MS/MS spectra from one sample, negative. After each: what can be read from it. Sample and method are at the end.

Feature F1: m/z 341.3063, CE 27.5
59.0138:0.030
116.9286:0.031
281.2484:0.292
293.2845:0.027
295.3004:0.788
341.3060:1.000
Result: Composition C21H41O3-; not identified further. Likely class: Fatty Acyls.
Assigned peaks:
  281.2484: C18H33O2-
  295.3004: C20H39O-
  341.3060: C21H41O3- precursor

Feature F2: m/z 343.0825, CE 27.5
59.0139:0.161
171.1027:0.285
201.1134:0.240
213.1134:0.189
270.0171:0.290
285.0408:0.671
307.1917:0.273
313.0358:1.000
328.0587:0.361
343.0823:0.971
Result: Likely formula C18H16O7 ([M-H]-, ion C18H15O7-). Likely class: Flavonoids.
Assigned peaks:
  59.0139: C2H3O2-
  285.0408: C15H9O6-
  313.0358: C16H9O7-
  328.0587: C17H12O7-•
  343.0823: C18H15O7- precursor
Ranked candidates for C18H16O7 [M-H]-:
  Pachypodol, COc1cc(O)c2c(=O)c(OC)c(-c3ccc(O)c(OC)c3)oc2c1, p=0.26
  Ayanin, COc1cc(O)c2c(=O)c(OC)c(-c3ccc(OC)c(O)c3)oc2c1, p=0.06
  COc1ccc(-c2oc3cc(O)cc(O)c3c(=O)c2OC)cc1OC, p=0.04
  Penduletin, COc1cc2oc(-c3ccc(O)cc3)c(OC)c(=O)c2c(O)c1OC, p=0.04
  COc1cc(-c2oc3cc(OC)c(O)cc3c(=O)c2OC)ccc1O, p=0.04
  other, p=0.56

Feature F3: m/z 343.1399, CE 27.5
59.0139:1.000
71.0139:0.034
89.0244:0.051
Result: Likely formula C16H24O8 ([M-H]-, ion C16H23O8-).
Assigned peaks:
  59.0139: C2H3O2-
  89.0244: C3H5O3-

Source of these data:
Species named by the depositors: Zea mays
Mass spectrometer: Q Exactive
Project: Reference metabolome of Zea mays, several tissues, redundant spectra removed
